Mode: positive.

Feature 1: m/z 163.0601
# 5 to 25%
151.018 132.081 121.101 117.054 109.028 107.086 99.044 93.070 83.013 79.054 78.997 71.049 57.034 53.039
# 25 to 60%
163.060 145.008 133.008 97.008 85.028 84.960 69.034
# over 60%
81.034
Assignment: The ion is C6H11O5+. It comes off at 112 s.
Fragment ions: m/z 163.060 C6H11O5+ precursor; m/z 117.054 C5H9O3+ loss of CH2O2; m/z 109.028 C6H5O2+ loss of 3 H2O; m/z 99.044 C5H7O2+ loss of CH2O2 + H2O; m/z 85.028 C4H5O2+ loss of C2H6O3; m/z 83.013 C4H3O2+ loss of C2H8O3; m/z 81.034 C5H5O+ loss of CH6O4; m/z 71.049 C4H7O+ loss of C2H4O4; m/z 69.034 C4H5O+ loss of C2H6O4; m/z 57.034 C3H5O+ loss of C3H6O4; m/z 53.039 C4H5+ loss of C2H6O5

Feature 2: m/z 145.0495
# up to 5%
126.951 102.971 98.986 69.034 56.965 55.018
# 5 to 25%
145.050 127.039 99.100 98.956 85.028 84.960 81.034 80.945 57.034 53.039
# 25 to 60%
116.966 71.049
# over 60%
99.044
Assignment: The ion is C6H9O4+. It comes off at 109 s.
Fragment ions: m/z 145.050 C6H9O4+ precursor; m/z 127.039 C6H7O3+ loss of H2O; m/z 99.044 C5H7O2+ loss of CH2O2; m/z 85.028 C4H5O2+ loss of C2H4O2; m/z 81.034 C5H5O+ loss of CH2O2 + H2O; m/z 71.049 C4H7O+ loss of C2H2O3; m/z 57.034 C3H5O+ loss of C3H4O3; m/z 55.018 C3H3O+ loss of C3H6O3; m/z 53.039 C4H5+ loss of C2H4O4

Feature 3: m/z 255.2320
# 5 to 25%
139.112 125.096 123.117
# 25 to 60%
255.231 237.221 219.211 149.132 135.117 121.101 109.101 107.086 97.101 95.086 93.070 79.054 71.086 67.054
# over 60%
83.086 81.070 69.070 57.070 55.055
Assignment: Neutral formula C16H32O3 ([M+H-H2O]+); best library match 16-hydroxypalmitic acid, SMILES O=C(O)CCCCCCCCCCCCCCCO. The spectrum does not place double bonds or branches. Compound class: Lipids and lipid-like molecules > Fatty Acyls. It comes off at 106 s.
Fragment ions: m/z 255.231 C16H31O2+ precursor; m/z 237.221 C16H29O+ loss of H2O; m/z 219.211 C16H27+ loss of 2 H2O; m/z 139.112 C9H15O+ loss of C7H16O; m/z 135.117 C10H15+ loss of C6H16O2; m/z 125.096 C8H13O+ loss of C8H18O; m/z 123.117 C9H15+ loss of C7H16O2; m/z 121.101 C9H13+ loss of C7H18O2; m/z 109.101 C8H13+ loss of C8H18O2; m/z 107.086 C8H11+ loss of C8H20O2; m/z 97.101 C7H13+ loss of C9H18O2; m/z 95.086 C7H11+ loss of C9H20O2; m/z 93.070 C7H9+ loss of C9H22O2; m/z 83.086 C6H11+ loss of C10H20O2; m/z 81.070 C6H9+ loss of C10H22O2; m/z 79.054 C6H7+ loss of C10H24O2; m/z 71.086 C5H11+ loss of C11H20O2; m/z 69.070 C5H9+ loss of C11H22O2; m/z 67.054 C5H7+ loss of C11H24O2; m/z 57.070 C4H9+ loss of C12H22O2; m/z 55.055 C4H7+

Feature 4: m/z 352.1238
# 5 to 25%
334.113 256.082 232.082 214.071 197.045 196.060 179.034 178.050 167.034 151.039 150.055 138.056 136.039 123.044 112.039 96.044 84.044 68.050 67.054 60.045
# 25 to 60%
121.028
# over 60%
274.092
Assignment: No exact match. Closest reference: Aceneuramic acid, CC(=O)NC(C(O)CC(=O)C(=O)O)C(O)C(O)C(O)CO ([M+H]+ 310.1133), shifted by +42.0106 (+C2H2O). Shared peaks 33, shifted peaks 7. Likely C13H21NO10, observed as [M+H]+. Most simply an acetyl group added, position undetermined. It comes off at 119 s.
Fragment ions: m/z 334.113 C13H20NO9+ loss of H2O; m/z 274.092 C11H16NO7+ loss of C2H6O3; m/z 256.082 C11H14NO6+ loss of C2H8O4; m/z 232.082 C9H14NO6+ loss of C4H8O4; m/z 214.071 C9H12NO5+ loss of C4H10O5; m/z 179.034 C9H7O4+ loss of C4H15NO6; m/z 178.050 C9H8NO3+ loss of C4H14O7; m/z 167.034 C8H7O4+ loss of C5H15NO6; m/z 151.039 C8H7O3+; m/z 150.055 C8H8NO2+; m/z 138.056 C7H8NO2+; m/z 136.039 C7H6NO2+; m/z 123.044 C7H7O2+; m/z 121.028 C7H5O2+; m/z 112.039 C5H6NO2+; m/z 96.044 C5H6NO+; m/z 84.044 C4H6NO+; m/z 68.050 C4H6N+; m/z 67.054 C5H7+; m/z 60.045 C2H6NO+

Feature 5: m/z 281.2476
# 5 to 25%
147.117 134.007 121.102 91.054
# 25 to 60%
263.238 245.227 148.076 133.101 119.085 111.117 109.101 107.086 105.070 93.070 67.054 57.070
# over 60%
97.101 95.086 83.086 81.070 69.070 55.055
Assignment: [M+H]+ of FA 18:2, C18H32O2; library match, given at the level the spectrum supports. (fatty acid). It comes off at 114 s.
Fragment ions: m/z 263.238 C18H31O+ loss of H2O; m/z 245.227 C18H29+ loss of 2 H2O; m/z 147.117 C11H15+ loss of C7H18O2; m/z 133.101 C10H13+ loss of C8H20O2; m/z 121.102 C9H13+ loss of C9H20O2; m/z 119.085 C9H11+ loss of C9H22O2; m/z 111.117 C8H15+ loss of C10H18O2; m/z 109.101 C8H13+ loss of C10H20O2; m/z 107.086 C8H11+ loss of C10H22O2; m/z 105.070 C8H9+ loss of C10H24O2; m/z 97.101 C7H13+ loss of C11H20O2; m/z 95.086 C7H11+ loss of C11H22O2; m/z 93.070 C7H9+ loss of C11H24O2; m/z 91.054 C7H7+ loss of C11H26O2; m/z 83.086 C6H11+ loss of C12H22O2; m/z 81.070 C6H9+; m/z 69.070 C5H9+; m/z 67.054 C5H7+; m/z 57.070 C4H9+; m/z 55.055 C4H7+

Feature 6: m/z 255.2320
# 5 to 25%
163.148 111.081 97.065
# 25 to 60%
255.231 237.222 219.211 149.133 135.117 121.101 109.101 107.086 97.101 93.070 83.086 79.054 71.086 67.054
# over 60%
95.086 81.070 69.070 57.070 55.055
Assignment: The ion is C16H31O2+. Likely class: Fatty Acyls. It comes off at 117 s.
Fragment ions: m/z 255.231 C16H31O2+ precursor; m/z 237.222 C16H29O+ loss of H2O; m/z 219.211 C16H27+ loss of 2 H2O; m/z 135.117 C10H15+ loss of C6H16O2; m/z 121.101 C9H13+ loss of C7H18O2; m/z 111.081 C7H11O+ loss of C9H20O; m/z 109.101 C8H13+ loss of C8H18O2; m/z 107.086 C8H11+ loss of C8H20O2; m/z 97.101 C7H13+ loss of C9H18O2; m/z 97.065 C6H9O+ loss of C10H22O; m/z 95.086 C7H11+ loss of C9H20O2; m/z 93.070 C7H9+ loss of C9H22O2; m/z 83.086 C6H11+ loss of C10H20O2; m/z 81.070 C6H9+ loss of C10H22O2; m/z 79.054 C6H7+ loss of C10H24O2; m/z 71.086 C5H11+ loss of C11H20O2; m/z 69.070 C5H9+ loss of C11H22O2; m/z 67.054 C5H7+ loss of C11H24O2; m/z 57.070 C4H9+ loss of C12H22O2; m/z 55.055 C4H7+

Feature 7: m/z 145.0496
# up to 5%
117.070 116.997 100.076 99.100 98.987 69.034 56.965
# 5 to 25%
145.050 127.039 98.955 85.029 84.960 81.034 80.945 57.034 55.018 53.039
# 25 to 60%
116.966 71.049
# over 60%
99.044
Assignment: The ion is C6H9O4+. It comes off at 120 s.
Fragment ions: m/z 145.050 C6H9O4+ precursor; m/z 127.039 C6H7O3+ loss of H2O; m/z 99.044 C5H7O2+ loss of CH2O2; m/z 85.029 C4H5O2+ loss of C2H4O2; m/z 81.034 C5H5O+ loss of CH2O2 + H2O; m/z 71.049 C4H7O+ loss of C2H2O3; m/z 57.034 C3H5O+ loss of C3H4O3; m/z 55.018 C3H3O+ loss of C3H6O3; m/z 53.039 C4H5+ loss of C2H4O4

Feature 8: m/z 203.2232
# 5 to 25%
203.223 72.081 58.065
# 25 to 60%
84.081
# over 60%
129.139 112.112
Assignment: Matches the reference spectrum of Spermine. Formula C10H26N4, ion [M+H]+, structure N(CCCN)CCCCNCCCN. Class: Organonitrogen compounds. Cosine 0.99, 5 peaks. It comes off at 116 s.
Fragment ions: m/z 203.223 C10H27N4+ precursor; m/z 129.139 C7H17N2+ loss of C3H10N2; m/z 84.081 C5H10N+ loss of C5H17N3; m/z 72.081 C4H10N+ loss of C6H17N3; m/z 58.065 C3H8N+ loss of C7H19N3

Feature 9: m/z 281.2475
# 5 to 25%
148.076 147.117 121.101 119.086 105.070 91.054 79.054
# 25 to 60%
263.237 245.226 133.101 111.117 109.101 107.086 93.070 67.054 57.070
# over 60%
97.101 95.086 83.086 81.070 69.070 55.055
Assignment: C18H32O2, seen as [M+H]+: FA 18:2. Compound class: fatty acid. It comes off at 103 s.
Fragment ions: m/z 263.237 C18H31O+ loss of H2O; m/z 245.226 C18H29+ loss of 2 H2O; m/z 147.117 C11H15+ loss of C7H18O2; m/z 133.101 C10H13+ loss of C8H20O2; m/z 121.101 C9H13+ loss of C9H20O2; m/z 119.086 C9H11+ loss of C9H22O2; m/z 111.117 C8H15+ loss of C10H18O2; m/z 109.101 C8H13+ loss of C10H20O2; m/z 107.086 C8H11+ loss of C10H22O2; m/z 105.070 C8H9+ loss of C10H24O2; m/z 97.101 C7H13+ loss of C11H20O2; m/z 95.086 C7H11+ loss of C11H22O2; m/z 93.070 C7H9+ loss of C11H24O2; m/z 91.054 C7H7+ loss of C11H26O2; m/z 83.086 C6H11+ loss of C12H22O2; m/z 81.070 C6H9+; m/z 79.054 C6H7+; m/z 69.070 C5H9+; m/z 67.054 C5H7+; m/z 57.070 C4H9+; m/z 55.055 C4H7+

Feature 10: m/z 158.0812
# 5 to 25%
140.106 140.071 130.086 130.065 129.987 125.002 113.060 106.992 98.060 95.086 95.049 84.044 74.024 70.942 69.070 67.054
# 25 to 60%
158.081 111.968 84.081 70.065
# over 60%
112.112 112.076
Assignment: The ion is C7H12NO3+. It comes off at 111 s.
Fragment ions: m/z 158.081 C7H12NO3+ precursor; m/z 140.071 C7H10NO2+ loss of H2O; m/z 130.086 C6H12NO2+ loss of CO; m/z 113.060 C6H9O2+ loss of CH3NO; m/z 112.076 C6H10NO+ loss of CH2O2; m/z 98.060 C5H8NO+ loss of C2H4O2; m/z 95.049 C6H7O+ loss of CH5NO2; m/z 84.081 C5H10N+ loss of C2H2O3; m/z 84.044 C4H6NO+ loss of C3H6O2; m/z 74.024 C2H4NO2+ loss of C5H8O; m/z 70.065 C4H8N+ loss of C3H4O3; m/z 69.070 C5H9+ loss of C2H3NO3; m/z 67.054 C5H7+ loss of C2H5NO3

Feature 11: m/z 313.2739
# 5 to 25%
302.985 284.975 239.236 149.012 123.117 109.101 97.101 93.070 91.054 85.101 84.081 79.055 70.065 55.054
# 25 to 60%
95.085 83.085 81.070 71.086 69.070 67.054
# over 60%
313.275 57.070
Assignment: The ion is best explained as C19H37O3+. It comes off at 111 s.
Fragment ions: m/z 313.275 C19H37O3+ precursor; m/z 239.236 C16H31O+ loss of C3H6O2; m/z 123.117 C9H15+ loss of C10H22O3; m/z 109.101 C8H13+; m/z 97.101 C7H13+; m/z 95.085 C7H11+; m/z 93.070 C7H9+; m/z 91.054 C7H7+; m/z 85.101 C6H13+; m/z 83.085 C6H11+; m/z 81.070 C6H9+; m/z 79.055 C6H7+; m/z 71.086 C5H11+; m/z 69.070 C5H9+; m/z 67.054 C5H7+; m/z 57.070 C4H9+; m/z 55.054 C4H7+

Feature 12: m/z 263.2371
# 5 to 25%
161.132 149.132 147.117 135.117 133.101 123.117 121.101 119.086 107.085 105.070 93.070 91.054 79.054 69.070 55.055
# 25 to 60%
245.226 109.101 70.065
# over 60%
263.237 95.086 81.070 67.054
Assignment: Precursor ion composition C18H31O+; no structure assigned. Possibly an in-source product of scan 9. It comes off at 105 s.
Fragment ions: m/z 263.237 C18H31O+ precursor; m/z 245.226 C18H29+ loss of H2O; m/z 161.132 C12H17+ loss of C6H14O; m/z 149.132 C11H17+ loss of C7H14O; m/z 147.117 C11H15+ loss of C7H16O; m/z 135.117 C10H15+ loss of C8H16O; m/z 133.101 C10H13+ loss of C8H18O; m/z 123.117 C9H15+ loss of C9H16O; m/z 121.101 C9H13+ loss of C9H18O; m/z 119.086 C9H11+ loss of C9H20O; m/z 109.101 C8H13+ loss of C10H18O; m/z 107.085 C8H11+ loss of C10H20O; m/z 105.070 C8H9+ loss of C10H22O; m/z 95.086 C7H11+ loss of C11H20O; m/z 93.070 C7H9+ loss of C11H22O; m/z 91.054 C7H7+ loss of C11H24O; m/z 81.070 C6H9+ loss of C12H22O; m/z 79.054 C6H7+ loss of C12H24O; m/z 69.070 C5H9+ loss of C13H22O; m/z 67.054 C5H7+ loss of C13H24O; m/z 55.055 C4H7+

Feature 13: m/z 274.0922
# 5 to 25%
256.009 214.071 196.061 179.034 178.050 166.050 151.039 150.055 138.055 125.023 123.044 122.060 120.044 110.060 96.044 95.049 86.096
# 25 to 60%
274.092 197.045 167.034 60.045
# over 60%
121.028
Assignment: The ion is C11H16NO7+. Likely class: Organooxygen compounds. It comes off at 105 s.
Fragment ions: m/z 274.092 C11H16NO7+ precursor; m/z 214.071 C9H12NO5+ loss of C2H4O2; m/z 197.045 C9H9O5+ loss of C2H7NO2; m/z 196.061 C9H10NO4+ loss of C2H6O3; m/z 179.034 C9H7O4+ loss of C2H9NO3; m/z 178.050 C9H8NO3+ loss of C2H8O4; m/z 167.034 C8H7O4+ loss of C3H9NO3; m/z 166.050 C8H8NO3+ loss of C3H8O4; m/z 151.039 C8H7O3+ loss of C3H9NO4; m/z 150.055 C8H8NO2+ loss of C3H8O5; m/z 138.055 C7H8NO2+ loss of C4H8O5; m/z 125.023 C6H5O3+ loss of C5H11NO4; m/z 123.044 C7H7O2+ loss of C4H9NO5; m/z 122.060 C7H8NO+ loss of C4H8O6; m/z 121.028 C7H5O2+ loss of C4H11NO5; m/z 120.044 C7H6NO+ loss of C4H10O6; m/z 110.060 C6H8NO+ loss of C5H8O6; m/z 96.044 C5H6NO+ loss of C6H10O6; m/z 95.049 C6H7O+ loss of C5H9NO6; m/z 86.096 C5H12N+ loss of C6H4O7; m/z 60.045 C2H6NO+

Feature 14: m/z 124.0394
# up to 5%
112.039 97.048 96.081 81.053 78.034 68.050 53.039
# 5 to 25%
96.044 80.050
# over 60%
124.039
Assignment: C6H5NO2, seen as [M+H]+. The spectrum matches nicotinic acid, O=C(O)c1cccnc1 (MSI level 2). Could also be Isonicotinic acid (O=C(O)c1ccncc1). Belongs to Organoheterocyclic compounds / Pyridines and derivatives. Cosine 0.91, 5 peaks. It comes off at 103 s.
Fragment ions: m/z 124.039 C6H6NO2+ precursor; m/z 96.044 C5H6NO+ loss of CO; m/z 80.050 C5H6N+ loss of CO2; m/z 78.034 C5H4N+ loss of CH2O2; m/z 68.050 C4H6N+ loss of C2O2; m/z 53.039 C4H5+ loss of C2HNO2

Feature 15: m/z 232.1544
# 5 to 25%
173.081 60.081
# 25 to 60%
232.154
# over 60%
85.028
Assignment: C11H22NO4, seen as [M]+: CAR 4:0. Compound class: acylcarnitine. It comes off at 107 s.
Fragment ions: m/z 232.154 C11H22NO4+ precursor; m/z 173.081 C8H13O4+ loss of C3H9N; m/z 85.028 C4H5O2+ loss of C7H17NO2; m/z 60.081 C3H10N+ loss of C8H12O4

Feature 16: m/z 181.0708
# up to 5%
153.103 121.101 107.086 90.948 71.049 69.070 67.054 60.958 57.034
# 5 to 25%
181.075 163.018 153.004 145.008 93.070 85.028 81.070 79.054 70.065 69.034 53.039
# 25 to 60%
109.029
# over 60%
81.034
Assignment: Level 3: C6H12O6 | [M+H]+ | myo-Inositol or isomer | OC1C(O)C(O)C(O)C(O)C1O. Class: Organooxygen compounds. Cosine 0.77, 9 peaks. It comes off at 114 s.
Fragment ions: m/z 109.029 C6H5O2+ loss of H8O4; m/z 85.028 C4H5O2+ loss of C2H8O4; m/z 81.034 C5H5O+ loss of CH8O5; m/z 71.049 C4H7O+ loss of C2H6O5; m/z 69.034 C4H5O+ loss of C2H8O5; m/z 57.034 C3H5O+ loss of C3H8O5; m/z 53.039 C4H5+ loss of C2H8O6

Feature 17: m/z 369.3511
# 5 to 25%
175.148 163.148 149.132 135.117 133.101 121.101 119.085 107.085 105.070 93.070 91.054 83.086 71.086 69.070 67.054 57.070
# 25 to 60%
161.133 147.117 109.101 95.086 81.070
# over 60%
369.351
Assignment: Level 4: C27H45+. It comes off at 113 s.
Fragment ions: m/z 369.351 C27H45+ precursor; m/z 175.148 C13H19+ loss of C14H26; m/z 163.148 C12H19+; m/z 161.133 C12H17+; m/z 149.132 C11H17+; m/z 147.117 C11H15+; m/z 135.117 C10H15+; m/z 133.101 C10H13+; m/z 121.101 C9H13+; m/z 119.085 C9H11+; m/z 109.101 C8H13+; m/z 107.085 C8H11+; m/z 105.070 C8H9+; m/z 95.086 C7H11+; m/z 93.070 C7H9+; m/z 91.054 C7H7+; m/z 83.086 C6H11+; m/z 81.070 C6H9+; m/z 71.086 C5H11+; m/z 69.070 C5H9+; m/z 67.054 C5H7+; m/z 57.070 C4H9+

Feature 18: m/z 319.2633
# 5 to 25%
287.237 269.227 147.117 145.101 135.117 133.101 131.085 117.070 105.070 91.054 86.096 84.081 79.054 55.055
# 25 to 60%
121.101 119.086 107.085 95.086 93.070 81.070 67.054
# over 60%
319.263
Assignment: Ion C21H35O2+; neutral C21H34O2, RDBE 5; structure open. It comes off at 116 s.
Fragment ions: m/z 319.263 C21H35O2+ precursor; m/z 287.237 C20H31O+ loss of CH4O; m/z 269.227 C20H29+ loss of CH6O2; m/z 147.117 C11H15+ loss of C10H20O2; m/z 145.101 C11H13+ loss of C10H22O2; m/z 135.117 C10H15+ loss of C11H20O2; m/z 133.101 C10H13+ loss of C11H22O2; m/z 131.085 C10H11+ loss of C11H24O2; m/z 121.101 C9H13+ loss of C12H22O2; m/z 119.086 C9H11+; m/z 117.070 C9H9+; m/z 107.085 C8H11+; m/z 105.070 C8H9+; m/z 95.086 C7H11+; m/z 93.070 C7H9+; m/z 91.054 C7H7+; m/z 81.070 C6H9+; m/z 79.054 C6H7+; m/z 67.054 C5H7+; m/z 55.055 C4H7+

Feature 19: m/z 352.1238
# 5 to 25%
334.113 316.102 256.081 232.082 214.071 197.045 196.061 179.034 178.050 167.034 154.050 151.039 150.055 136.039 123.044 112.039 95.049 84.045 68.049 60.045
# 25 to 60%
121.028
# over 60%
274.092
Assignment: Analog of Aceneuramic acid (CC(=O)NC(C(O)CC(=O)C(=O)O)C(O)C(O)C(O)CO); mass difference +42.0106, +C2H2O. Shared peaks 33, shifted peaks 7. So [M+H]+ of C13H21NO10. It comes off at 108 s.
Fragment ions: m/z 334.113 C13H20NO9+ loss of H2O; m/z 316.102 C13H18NO8+ loss of 2 H2O; m/z 274.092 C11H16NO7+ loss of C2H6O3; m/z 256.081 C11H14NO6+ loss of C2H8O4; m/z 232.082 C9H14NO6+ loss of C4H8O4; m/z 214.071 C9H12NO5+ loss of C4H10O5; m/z 179.034 C9H7O4+ loss of C4H15NO6; m/z 178.050 C9H8NO3+ loss of C4H14O7; m/z 167.034 C8H7O4+ loss of C5H15NO6; m/z 154.050 C7H8NO3+ loss of C6H14O7; m/z 151.039 C8H7O3+; m/z 150.055 C8H8NO2+; m/z 136.039 C7H6NO2+; m/z 123.044 C7H7O2+; m/z 121.028 C7H5O2+; m/z 112.039 C5H6NO2+; m/z 95.049 C6H7O+; m/z 84.045 C4H6NO+; m/z 68.049 C4H6N+; m/z 60.045 C2H6NO+

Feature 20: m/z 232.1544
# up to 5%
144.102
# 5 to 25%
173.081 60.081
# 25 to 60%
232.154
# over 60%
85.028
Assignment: [M]+ of CAR 4:0, C11H22NO4; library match, given at the level the spectrum supports. (acylcarnitine). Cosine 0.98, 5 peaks. It comes off at 118 s.
Fragment ions: m/z 232.154 C11H22NO4+ precursor; m/z 173.081 C8H13O4+ loss of C3H9N; m/z 144.102 C7H14NO2+ loss of C4H8O2; m/z 85.028 C4H5O2+ loss of C7H17NO2; m/z 60.081 C3H10N+ loss of C8H12O4

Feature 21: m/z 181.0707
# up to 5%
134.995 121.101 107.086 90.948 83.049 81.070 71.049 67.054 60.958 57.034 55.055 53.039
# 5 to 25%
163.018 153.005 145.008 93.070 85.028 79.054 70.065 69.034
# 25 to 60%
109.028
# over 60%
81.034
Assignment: Formula C6H12O6, ion [M+H]+. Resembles myo-Inositol (OC1C(O)C(O)C(O)C(O)C1O) but not peak for peak; possibly an isomer. Class: Organic oxygen compounds > Organooxygen compounds. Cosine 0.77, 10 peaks. It comes off at 103 s.
Fragment ions: m/z 109.028 C6H5O2+ loss of H8O4; m/z 85.028 C4H5O2+ loss of C2H8O4; m/z 81.034 C5H5O+ loss of CH8O5; m/z 71.049 C4H7O+ loss of C2H6O5; m/z 69.034 C4H5O+ loss of C2H8O5; m/z 57.034 C3H5O+ loss of C3H8O5; m/z 53.039 C4H5+ loss of C2H8O6

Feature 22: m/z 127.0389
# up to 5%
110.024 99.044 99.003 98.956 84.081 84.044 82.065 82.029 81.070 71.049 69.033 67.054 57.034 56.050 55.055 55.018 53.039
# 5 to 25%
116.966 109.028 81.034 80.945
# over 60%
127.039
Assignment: The ion is C6H7O3+. It comes off at 110 s.
Fragment ions: m/z 127.039 C6H7O3+ precursor; m/z 109.028 C6H5O2+ loss of H2O; m/z 99.044 C5H7O2+ loss of CO; m/z 81.034 C5H5O+ loss of CH2O2; m/z 71.049 C4H7O+ loss of C2O2; m/z 69.033 C4H5O+ loss of C2H2O2; m/z 57.034 C3H5O+ loss of C3H2O2; m/z 55.055 C4H7+ loss of C2O3; m/z 55.018 C3H3O+ loss of C3H4O2; m/z 53.039 C4H5+ loss of C2H2O3

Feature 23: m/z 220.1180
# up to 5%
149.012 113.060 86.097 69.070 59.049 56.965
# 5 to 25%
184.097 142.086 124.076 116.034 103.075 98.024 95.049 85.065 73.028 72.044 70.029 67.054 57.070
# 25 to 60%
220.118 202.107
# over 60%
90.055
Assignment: C9H17NO5, seen as [M+H]+. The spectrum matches pantothenic acid, CC(C)(CO)C(O)C(=O)NCCC(=O)O (MSI level 2). A positional isomer or stereoisomer could give the same spectrum. Belongs to Organic oxygen compounds / Organooxygen compounds. It comes off at 106 s.
Fragment ions: m/z 220.118 C9H18NO5+ precursor; m/z 202.107 C9H16NO4+ loss of H2O; m/z 184.097 C9H14NO3+ loss of 2 H2O; m/z 142.086 C7H12NO2+ loss of C2H6O3; m/z 124.076 C7H10NO+ loss of C2H8O4; m/z 116.034 C4H6NO3+ loss of C5H12O2; m/z 113.060 C6H9O2+ loss of C3H9NO3; m/z 103.075 C5H11O2+ loss of C4H7NO3; m/z 98.024 C4H4NO2+ loss of C5H14O3; m/z 95.049 C6H7O+ loss of C3H11NO4; m/z 90.055 C3H8NO2+ loss of C6H10O3; m/z 86.097 C5H12N+ loss of C4H6O5; m/z 85.065 C5H9O+ loss of C4H9NO4; m/z 73.028 C3H5O2+ loss of C6H13NO3; m/z 72.044 C3H6NO+ loss of C6H12O4; m/z 70.029 C3H4NO+ loss of C6H14O4; m/z 69.070 C5H9+ loss of C4H9NO5; m/z 67.054 C5H7+ loss of C4H11NO5; m/z 59.049 C3H7O+ loss of C6H11NO4; m/z 57.070 C4H9+ loss of C5H9NO5

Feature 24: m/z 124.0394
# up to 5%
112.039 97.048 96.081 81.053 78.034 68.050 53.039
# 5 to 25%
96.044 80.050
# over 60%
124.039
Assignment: nicotinic acid, C6H5NO2, [M+H]+, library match (level 2). SMILES O=C(O)c1cccnc1 The isomer Isonicotinic acid (O=C(O)c1ccncc1) fits about as well. Belongs to Organoheterocyclic compounds / Pyridines and derivatives. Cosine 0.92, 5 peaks. It comes off at 115 s.
Fragment ions: m/z 124.039 C6H6NO2+ precursor; m/z 96.044 C5H6NO+ loss of CO; m/z 80.050 C5H6N+ loss of CO2; m/z 78.034 C5H4N+ loss of CH2O2; m/z 68.050 C4H6N+ loss of C2O2; m/z 53.039 C4H5+ loss of C2HNO2

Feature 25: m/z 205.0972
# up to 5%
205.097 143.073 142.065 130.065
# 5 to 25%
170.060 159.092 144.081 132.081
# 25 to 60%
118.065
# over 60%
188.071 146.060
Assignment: [M+H]+ of Tryptophan (C11H12N2O2); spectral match. c1(CC(N)C(=O)O)c[nH]c2ccccc12 The isomer O=C(O)CNCc1c[nH]c2ccccc12 fits about as well. Belongs to Indoles and derivatives. It comes off at 104 s.
Fragment ions: m/z 205.097 C11H13N2O2+ precursor; m/z 188.071 C11H10NO2+ loss of NH3; m/z 170.060 C11H8NO+ loss of H2O + NH3; m/z 159.092 C10H11N2+ loss of CH2O2; m/z 146.060 C9H8NO+ loss of C2H5NO; m/z 144.081 C10H10N+ loss of CH3NO2; m/z 142.065 C10H8N+ loss of CH5NO2; m/z 132.081 C9H10N+ loss of C2H3NO2; m/z 130.065 C9H8N+ loss of C2H5NO2; m/z 118.065 C8H8N+ loss of C3H5NO2

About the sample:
Species: Mus musculus
MS platform: Q Exactive
Sample metadata: method: reverse phase C8, positive ESI, Q Exactive Plus, ddMS2; material: large intestine tissue; time: 89 days post infection; setting: 5 cm from anus; treatment: Trypanosoma cruzi infection; health: Chagas disease
Dataset: Mice GIMap Large-Intestine Positive
Repository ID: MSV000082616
